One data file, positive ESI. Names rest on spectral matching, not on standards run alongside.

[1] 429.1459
84.082=23 86.098=29 124.078=30 132.046=40 142.087=96 [C7H12NO2+] 147.058=29 159.059=145 [C6H11N2OS+] 166.078=31 175.054=59 183.040=39 184.068=22 184.097=65 [C9H14NO3+] 229.101=78 243.117=68 261.127=220 262.127=28 282.074=32 297.091=62 298.101=22 331.168=999 [C15H27N2O4S+ (H3PO4 lost)] 332.171=116 333.167=68 359.105=75 [C11H24N2O7PS+ (C4H6O lost)] 427.159=43 427.189=31 427.287=30 429.145=572 [C15H30N2O8PS+ (precursor)]
Annotation: Ion C15H30N2O8PS+, likely [M+H]+ of C15H29N2O8PS; structure open. Likely class: Carboxylic acids and derivatives. (p = 0.94). RT = 142 s.
Candidates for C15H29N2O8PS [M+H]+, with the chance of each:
  butanoyl-4'-phosphopantetheine, CCCC(=O)SCCNC(=O)CCNC(=O)C(O)C(C)(C)COP(=O)(O)O, p=10%
  not listed, p=90%

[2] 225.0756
91.057=59 97.969=89 119.050=157 [C8H7O+] 120.054=51 131.088=53 138.127=41 147.041=223 149.026=117 150.093=107 151.121=50 156.092=48 157.041=61 163.038=41 163.160=64 164.045=48 175.041=358 176.039=61 179.072=51 181.122=74 181.156=66 192.040=56 193.044=99 203.122=41 203.136=56 205.114=41 207.064=999 [C11H11O4+ (H2O lost)] 207.103=69 208.075=68 209.040=41 209.096=66 209.153=64 211.816=64 213.011=41 213.050=48 214.086=41 225.075=200 [C11H13O5+ (precursor)]
Annotation: Ion formula C11H13O5+; adduct and structure open. Likely class: Cinnamic acids and derivatives. (p = 1.00). RT = 145 s.
Candidates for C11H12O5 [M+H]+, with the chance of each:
  Sinapic acid, COc1cc(C=CC(=O)O)cc(OC)c1O, p=34%
  3-(3-hydroxy-4,5-dimethoxyphenyl)prop-2-enoic acid, COc1cc(C=CC(=O)O)cc(O)c1OC, p=10%
  3-(2-hydroxy-3,4-dimethoxyphenyl)prop-2-enoic acid, COc1ccc(C=CC(=O)O)c(O)c1OC, p=4%
  3-(4-hydroxy-2,5-dimethoxyphenyl)prop-2-enoic acid, COc1cc(C=CC(=O)O)c(OC)cc1O, p=4%
  not listed, p=48%

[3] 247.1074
86.103=99 117.057=188 [C8H7N+•] 118.062=164 122.060=112 125.097=95 130.025=95 130.063=242 131.067=95 141.067=95 143.078=225 144.083=297 146.060=835 [C9H8NO+] 148.081=153 158.080=95 [C7H12NO3+ (C6H3N lost)] 159.090=907 159.118=126 [C12H15+ (CN2O3 lost)] 160.076=191 [C10H10NO+ (C3H5NO2 lost)] 169.078=327 170.060=208 [C11H8NO+ (C2H7NO2 lost)] 177.062=112 186.088=99 187.091=170 188.072=938 [C11H10NO2+ (C2H5NO lost)] 197.077=99 201.103=999 [C12H13N2O+ (CH2O2 lost)] 202.050=150 202.067=112 202.106=440 205.093=303 216.095=116 225.064=102 229.096=266 [C13H13N2O2+ (H2O lost)] 230.101=99 238.160=116 240.111=188 247.109=348 [C13H15N2O3+ (precursor)]
Annotation: C13H14N2O3, [M+H]+: N-Acetyltryptophan or an isomer (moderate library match). CC(=O)NC(Cc1c[nH]c2ccccc12)C(=O)O. (Organic acids and derivatives / Carboxylic acids and derivatives). RT = 146 s

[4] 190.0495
99.047=23 109.104=18 116.048=83 [C8H6N+ (C2H2O3 lost)] 118.029=23 [C7H4NO+ (C3H4O2 lost)] 120.074=18 121.968=13 131.082=22 132.092=23 144.047=31 146.105=26 148.089=11 157.041=8 157.119=23 159.091=22 161.946=17 162.055=250 [C9H8NO2+ (CO lost)] 163.059=40 163.149=28 167.980=13 168.057=23 170.112=24 172.040=14 [C10H6NO2+ (H2O lost)] 181.051=22 190.050=999 [C10H8NO3+ (precursor)]
Annotation: Ion C10H8NO3+, likely [M+H]+ of C10H7NO3; structure open. (p = 0.95). RT = 158 s.
Candidates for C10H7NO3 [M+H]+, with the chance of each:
  Kynurenic acid, O=C(O)c1cc(=O)c2ccccc2[nH]1, p=34%
  8-hydroxy-2-quinolinecarboxylic acid, O=C(O)c1ccc2cccc(O)c2n1, p=12%
  not listed, p=54%

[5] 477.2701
86.098=67 [C5H12N+] 101.070=20 116.071=231 [C5H10NO2+] 117.068=22 120.081=240 [C8H10N+] 121.083=62 138.091=26 156.074=32 177.054=26 187.145=501 [C9H19N2O2+] 188.149=56 213.126=25 215.139=330 [C10H19N2O3+] 216.144=40 248.138=24 263.139=999 [C14H19N2O3+] 264.142=144 317.180=24 362.208=628 [C19H28N3O4+] 363.209=94 381.104=26 474.183=31 474.242=41 474.296=26 474.749=26 475.212=72 475.290=23 477.271=642 [C24H37N4O6+ (precursor)]
Annotation: Ion C24H37N4O6+, likely [M+H]+ of C24H36N4O6; structure open. Likely class: Polypeptides. (p = 0.98). RT = 160 s.
Candidates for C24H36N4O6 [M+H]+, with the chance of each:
  CCC(C)C(NC(=O)C(N)C(C)O)C(=O)NC(Cc1ccccc1)C(=O)N1CCCC1C(=O)O (in silico), p=11%
  CC(C)CC(NC(=O)C(N)C(C)O)C(=O)NC(Cc1ccccc1)C(=O)N1CCCC1C(=O)O (in silico), p=6%
  not listed, p=83%

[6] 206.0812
128.050=57 [C9H6N+ (C2H6O3 lost)] 132.041=21 146.060=999 [C9H8NO+ (C2H4O2 lost)] 147.064=101 174.055=460 [C10H8NO2+ (CH4O lost)] 175.058=45 206.080=600 [C11H12NO3+ (precursor)]
Annotation: Ion C11H12NO3+, likely [M+H]+ of C11H11NO3; structure open. (p = 0.98). RT = 163 s.
Candidates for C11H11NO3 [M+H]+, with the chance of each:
  Methyl oxindole-3-acetate, COC(=O)CC1C(=O)Nc2ccccc21, p=40%
  not listed, p=60%

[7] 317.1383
107.050=150 [C7H7O+] 117.069=22 120.088=24 133.065=770 [C9H9O+] 134.069=76 137.061=35 138.059=28 145.066=133 [C10H9O+] 149.059=43 [C9H9O2+] 159.081=90 [C11H11O+] 161.060=142 [C10H9O2+] 162.065=21 178.080=27 179.071=124 [C10H11O3+] 180.066=23 187.074=158 [C12H11O2+] 188.073=33 189.129=24 191.085=21 198.102=26 203.073=20 205.084=104 [C12H13O3+] 206.058=23 207.078=24 224.080=39 239.105=47 [C16H15O2+ (C2H6O3 lost)] 240.109=44 263.107=59 [C18H15O2+ (3 H2O lost)] 264.106=35 281.116=999 [C18H17O3+ (2 H2O lost)] 282.121=274 298.111=23 298.161=22 299.125=61 [C18H19O4+ (H2O lost)] 315.161=30 315.199=37
Annotation: Ion C18H21O5+, likely [M+H]+ of C18H20O5; structure open. (p = 0.97). RT = 166 s

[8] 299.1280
84.083=40 95.049=72 107.050=228 [C7H7O+] 108.057=62 126.054=63 133.064=402 [C9H9O+] 133.100=47 134.066=49 137.063=91 145.066=179 [C10H9O+] 149.065=44 156.175=43 161.059=111 [C10H9O2+] 169.101=60 179.071=282 [C10H11O3+] 187.074=86 [C12H11O2+] 205.083=95 210.129=56 221.095=87 235.110=47 [C17H15O+ (CH2O2 + H2O lost)] 236.117=50 239.112=126 239.177=46 245.831=46 255.103=53 263.107=324 [C18H15O2+ (2 H2O lost)] 265.176=47 268.130=41 277.086=44 279.191=49 281.117=999 [C18H17O3+ (H2O lost)] 282.120=163 284.879=53 297.137=48 297.180=56 299.124=92 [C18H19O4+ (precursor)]
Annotation: [M+H]+ of C18H18O4. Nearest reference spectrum Enterolactone, O=C1OCC(Cc2cccc(O)c2)C1Cc1cccc(O)c1; the fit is partial, so an isomer is as likely. Class: Furanoid lignans. RT = 167 s

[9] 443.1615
124.077=31 132.047=48 [C5H10NOS+] 142.088=63 159.059=130 [C6H11N2OS+] 160.064=22 183.039=26 184.097=83 [C9H14NO3+] 243.117=63 261.126=280 262.129=48 282.071=29 327.176=22 345.184=999 [C16H29N2O4S+ (H3PO4 lost)] 346.188=156 347.183=44 359.103=132 [C11H24N2O7PS+ (C5H8O lost)] 443.162=696 [C16H32N2O8PS+ (precursor)]
Annotation: Ion C16H32N2O8PS+, likely [M+H]+ of C16H31N2O8PS; structure open. Likely class: Carboxylic acids and derivatives. (p = 0.91). RT = 167 s.
Candidates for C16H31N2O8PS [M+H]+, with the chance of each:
  CCCCC(=O)SCCNC(=O)CCNC(=O)C(O)C(C)(C)COP(=O)(O)O (in silico), p=13%
  CC(C)CC(=O)SCCNC(=O)CCNC(=O)C(O)C(C)(C)COP(=O)(O)O (in silico), p=6%
  not listed, p=81%

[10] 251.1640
81.035=26 81.073=39 84.082=82 90.060=31 93.068=29 106.072=22 107.049=25 107.086=31 120.075=22 121.101=31 125.093=37 127.076=33 129.070=66 [C10H9+] 131.085=60 [C10H11+] 133.101=84 [C10H13+] 137.047=24 140.990=24 142.081=30 143.104=23 145.101=84 [C11H13+] 147.081=22 147.120=59 157.033=24 159.116=88 [C12H15+ (C3H8O3 lost)] 160.084=40 163.147=31 180.064=27 184.095=25 187.147=220 [C14H19+ (CH2O2 + H2O lost)] 188.035=24 191.072=23 204.060=41 205.164=71 216.135=24 233.153=999 [C15H21O2+ (H2O lost)] 234.156=186
Annotation: Ion C15H23O3+, likely [M+H]+ of C15H22O3; structure open. (p = 0.81). RT = 171 s

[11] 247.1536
80.061=33 95.085=56 [C7H11+] 109.063=32 119.085=27 121.097=34 123.119=88 125.097=48 [C8H13O+] 142.079=31 147.081=27 147.117=181 [C11H15+] 157.102=52 [C12H13+ (H10O5 lost)] 164.089=21 165.129=155 173.122=21 175.111=133 [C12H15O+ (H8O4 lost)] 186.096=25 193.122=175 [C12H17O2+ (3 H2O lost)] 194.125=37 196.056=27 205.130=29 211.132=112 [C12H19O3+ (2 H2O lost)] 212.136=37 215.092=24 228.136=32 228.978=25 229.143=999 [C12H21O4+ (H2O lost)] 230.145=58 235.103=25
Annotation: Ion C12H23O5+, likely [M+H]+ of C12H22O5; structure open. (p = 0.96). RT = 178 s.
Candidates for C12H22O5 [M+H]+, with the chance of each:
  3-hydroxydodecanedioic acid, O=C(O)CCCCCCCCC(O)CC(=O)O, p=30%
  6-hydroxydodecanedioic acid, O=C(O)CCCCCC(O)CCCCC(=O)O, p=5%
  5-hydroxydodecanedioic acid, O=C(O)CCCCCCC(O)CCCC(=O)O, p=5%
  4-hydroxydodecanedioic acid, O=C(O)CCCCCCCC(O)CCC(=O)O (in silico), p=5%
  not listed, p=55%

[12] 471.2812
86.097=629 [C5H12N+] 87.100=41 116.071=123 [C5H10NO2+] 120.079=39 145.052=23 156.076=25 173.130=20 178.069=27 180.103=22 186.127=20 190.094=22 197.126=43 [C5H17N4O4+] 212.104=29 225.122=154 [C11H17N2O3+] 226.127=36 229.155=118 [C11H21N2O3+] 243.134=283 [C11H19N2O4+] 244.093=28 244.139=25 247.098=22 311.137=27 322.210=24 328.224=220 [C16H30N3O4+] 329.227=51 341.220=23 356.217=999 [C17H30N3O5+] 357.223=157 453.121=29 468.279=26 469.178=35 469.247=32 469.284=57 471.284=135 [C22H39N4O7+ (precursor)]
Annotation: Ion C22H39N4O7+, likely [M+H]+ of C22H38N4O7; structure open. (p = 0.95). RT = 182 s

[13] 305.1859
86.102=75 93.070=58 [C7H9+] 101.061=45 [C5H9O2+] 111.087=49 113.065=49 120.081=88 [C8H10N+] 121.065=61 [C8H9O+] 122.059=40 124.077=190 125.079=40 126.092=71 [C7H12NO+] 130.092=40 138.092=152 [C8H12NO+] 157.102=42 [C12H13+] 162.088=42 166.087=301 [C9H12NO2+] 167.094=42 168.103=130 180.102=999 [C10H14NO2+] 181.106=135 183.101=52 [C10H15O3+] 187.109=51 [C8H15N2O3+] 191.058=41 193.118=39 204.074=37 204.102=59 [C12H14NO2+] 225.142=43 245.161=287 250.217=44 270.114=44 284.135=42 286.223=44 289.690=41 294.175=52 303.169=51 305.186=770 [C17H25N2O3+ (precursor)]
Annotation: Ion formula C17H25N2O3+; adduct and structure open. (p = 0.98). RT = 182 s

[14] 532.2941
86.097=78 [C5H12N+] 121.066=81 126.022=375 [C2H8NO3S+] 133.102=73 [C10H13+] 156.080=85 [C11H10N+] 180.101=84 [C10H14NO2+] 201.127=83 [C14H17O+] 208.065=357 [C7H14NO4S+] 211.151=228 [C13H23S+] 212.154=87 215.140=99 230.159=86 [C12H24NOS+] 253.147=75 [C11H25O4S+] 255.213=75 [C16H31S+] 270.197=111 [C19H26O+•] 293.225=154 311.234=117 317.232=79 325.253=81 [C23H33O+] 335.238=581 336.243=179 353.247=283 [C24H33O2+] 354.250=203 [C16H36NO7+] 460.250=358 [C26H38NO4S+ (H8O4 lost)] 478.262=775 [C26H40NO5S+ (3 H2O lost)] 479.268=152 496.272=999 [C26H42NO6S+ (2 H2O lost)] 497.280=284 [C26H43NO6S+•] 499.260=76 514.284=799 [C26H44NO7S+ (H2O lost)] 515.294=154 [C26H45NO7S+•] 529.277=88 529.324=101 530.211=74 530.258=157 532.294=947 [C26H46NO8S+ (precursor)]
Annotation: Ion C26H46NO8S+, likely [M+H]+ of C26H45NO8S; structure open. Likely class: Steroids and steroid derivatives. (p = 0.93). RT = 186 s

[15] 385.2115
121.065=145 [C8H9O+] 149.059=179 [C9H9O2+] 150.063=17 219.147=19 220.132=582 [C13H18NO2+] 221.136=69 237.159=500 [C13H21N2O2+] 238.161=45 383.158=13 383.201=31 385.212=999 [C22H29N2O4+ (precursor)]
Annotation: Ion formula C22H29N2O4+; adduct and structure open. (p = 0.99). RT = 189 s

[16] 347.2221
84.080=78 119.088=95 143.085=148 [C11H11+] 145.100=145 [C11H13+] 147.115=193 148.121=78 151.075=155 [C9H11O2+] 158.108=90 159.117=214 [C12H15+] 161.129=162 169.103=146 173.078=78 177.087=76 178.159=79 185.120=137 187.146=76 193.071=78 213.129=89 217.199=84 251.167=92 253.194=309 [C19H25+ (C2H6O4 lost)] 254.198=221 271.206=252 [C19H27O+ (C2H4O3 lost)] 285.149=76 [C18H21O3+ (C3H10O lost)] 293.208=160 295.220=92 311.194=87 311.220=109 313.235=85 327.138=78 329.170=95 329.212=999 [C21H29O3+ (H2O lost)] 330.141=82 345.153=126 345.183=110 347.220=381 [C21H31O4+ (precursor)]
Annotation: Ion formula C21H31O4+; adduct and structure open. (p = 0.99). RT = 197 s

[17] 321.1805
108.081=139 [C7H10N+] 109.084=18 126.092=181 [C7H12NO+] 127.098=26 132.081=21 [C9H10N+] 135.081=35 [C9H11O+] 136.076=189 [C8H10NO+] 145.103=23 150.091=348 [C9H12NO+] 151.096=39 168.102=504 [C9H14NO2+] 169.105=88 178.087=255 [C10H12NO2+] 179.087=68 [C14H11+] 192.119=18 196.095=315 [C10H14NO3+] 197.105=46 220.126=21 225.071=19 233.162=51 261.159=54 [C15H21N2O2+ (C2H4O2 lost)] 263.138=21 [C14H19N2O3+ (C3H6O lost)] 275.146=36 275.176=77 [C16H23N2O2+ (CH2O2 lost)] 276.174=30 285.149=39 293.187=151 [C16H25N2O3+ (CO lost)] 294.190=49 295.187=26 303.100=19 303.169=493 [C17H23N2O3+ (H2O lost)] 304.084=19 304.173=26 305.179=33 319.128=18 321.182=999 [C17H25N2O4+ (precursor)]
Annotation: Ion C17H25N2O4+, likely [M+H]+ of C17H24N2O4; structure open. (p = 0.89). RT = 203 s

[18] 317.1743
121.063=188 123.117=544 [C9H15+] 133.065=431 [C9H9O+] 145.065=267 [C10H9O+] 149.061=352 [C9H9O2+] 151.076=244 [C9H11O2+] 159.083=281 163.116=192 173.093=183 173.142=206 177.054=694 [C10H9O3+] 177.128=286 [C12H17O+] 179.033=291 [C9H7O4+] 180.105=253 183.115=310 187.115=211 195.065=328 [C10H11O4+] 229.126=277 233.116=361 [C14H17O3+ (C5H8O lost)] 237.182=249 247.168=277 [C16H23O2+ (C3H2O2 lost)] 249.107=235 252.169=235 261.109=464 265.176=281 269.184=225 271.170=431 [C18H23O2+ (CH2O2 lost)] 275.126=408 [C16H19O4+ (C3H6 lost)] 281.155=399 [C19H21O2+ (2 H2O lost)] 292.687=239 299.140=230 299.164=708 [C19H23O3+ (H2O lost)] 300.175=450 315.172=267 315.195=446 317.174=999 [C19H25O4+ (precursor)]
Annotation: Ion formula C19H25O4+; adduct and structure open. (p = 0.97). RT = 213 s

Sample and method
Sample origin: Mus musculus
MS platform: maXis
Study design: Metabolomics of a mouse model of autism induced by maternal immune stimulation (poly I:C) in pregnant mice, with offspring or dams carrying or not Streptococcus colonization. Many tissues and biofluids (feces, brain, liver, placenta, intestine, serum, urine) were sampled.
Sample: treatment: poly I:C, Streptococcus; material: cecum
Data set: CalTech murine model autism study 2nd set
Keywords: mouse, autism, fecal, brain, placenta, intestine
